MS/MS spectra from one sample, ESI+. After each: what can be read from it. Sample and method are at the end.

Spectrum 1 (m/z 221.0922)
130.0652 (259, C9H8N+ (C2H5NO3 lost)), 132.0445 (191, C8H6NO+ (C3H7NO2 lost)), 157.0763 (129, C10H9N2+ (CH2O2 + H2O lost)), 158.0602 (475, C10H8NO+ (CH5NO2 lost)), 175.0867 (999, C10H11N2O+ (CH2O2 lost)), 221.0922 (403, C11H13N2O3+ (precursor))
Call: C11H13N2O3+; most likely C11H12N2O3 as [M+H]+. No structure assigned. (p = 0.97). It comes off at 4.8 min.
Candidates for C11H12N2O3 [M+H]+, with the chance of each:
- 0.38 Oxindolylalanine, NC(CC1C(=O)Nc2ccccc21)C(=O)O
- 0.04 O=C(O)C1CC2c3ccccc3NOC2N1
- 0.04 2-(3-amino-2-oxo-3,4-dihydro-1H-quinolin-4-yl)acetic acid, NC1C(=O)Nc2ccccc2C1CC(=O)O
- 0.03 O=C(O)C1CC2(O)c3ccccc3NC2N1
- 0.51 other

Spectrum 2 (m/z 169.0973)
70.0659 (592, C4H8N+ (C4H5NO2 lost)), 72.0451 (63, C3H6NO+ (C5H7NO lost)), 81.0706 (29, C6H9+ (C2H4N2O2 lost)), 95.0862 (29, C7H11+ (CH2N2O2 lost)), 96.0814 (28, C6H10N+ (C2H3NO2 lost)), 98.0605 (213, C5H8NO+ (C3H5NO lost)), 109.0481 (61), 127.0584 (64), 128.0196 (37), 128.9508 (80), 141.1023 (63, C7H13N2O+ (CO lost)), 146.9614 (95), 151.0866 (41, C8H11N2O+ (H2O lost)), 169.0972 (999, C8H13N2O2+ (precursor))
Call: Ion formula C8H13N2O2+; adduct and structure open. (p = 0.99). It comes off at 4.8 min.

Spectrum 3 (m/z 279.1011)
56.0503 (339, C3H6N+), 61.0115 (132, C2H5S+), 84.0450 (594, C4H6NO+), 87.0271 (53, C4H7S+), 102.0554 (83, C4H8NO2+ from *CCC(N)C(=O)O), 104.0533 (585, C4H10NS+), 130.0501 (135, C5H8NO3+), 133.0319 (513, C5H9O2S+ from *C(CCSC)C(=O)O), 150.0584 (999, C5H12NO2S+), 168.0652 (68, C8H10NO3+), 216.0688 (64, C9H14NO3S+ (CH5NO2 lost)), 262.0739 (80), 279.1009 (365, C10H19N2O5S+ (precursor))
Call: C10H18N2O5S, seen as [M+H]+. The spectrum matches gamma-Glutamylmethionine, CSCCC(N=C(O)CCC(N)C(=O)O)C(=O)O (MSI level 2). It comes off at 4.7 min.

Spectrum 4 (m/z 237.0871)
94.0657 (505, C6H8N+), 99.0083 (144, C4H3O3+), 118.0654 (366, C8H8N+), 120.0444 (185, C7H6NO+ from *c1ccccc1NC=O), 136.0757 (999, C8H10NO+), 146.0601 (978, C9H8NO+ (C2H5NO3 lost)), 150.0548 (260, C8H8NO2+ from *C(=O)c1ccccc1NC=O), 164.0708 (185, C9H10NO2+ from *CC(=O)c1ccccc1NC=O), 174.0551 (747, C10H8NO2+ (CH5NO2 lost)), 192.0656 (865, C10H10NO3+ (CH3NO lost)), 202.0499 (346, C11H8NO3+ (H2O + NH3 lost)), 213.9232 (103), 220.0606 (439, C11H10NO4+ (NH3 lost)), 237.0870 (227, C11H13N2O4+ (precursor))
Call: Formylkynurenine, C11H12N2O4, [M+H]+, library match (level 2). SMILES NC(CC(=O)c1ccccc1NC=O)C(=O)O. It comes off at 4.8 min.

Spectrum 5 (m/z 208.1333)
58.0659 (110, C3H8N+), 60.0816 (81, C3H10N+), 105.0702 (76, C8H9+), 107.0495 (267, C7H7O+), 121.0845 (65), 149.0058 (69), 149.0598 (999, C9H9O2+ (C3H9N lost)), 166.0322 (348), 174.9848 (49), 184.9694 (140), 208.1332 (797, C12H18NO2+ (precursor))
Call: Ion formula C12H18NO2+; adduct and structure open. (p = 0.93). It comes off at 4.7 min.

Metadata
Species: Homo sapiens
Study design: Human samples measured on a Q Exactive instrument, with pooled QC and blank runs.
Method: Q Exactive
Title: data grenoble-08-06-2020-blabla
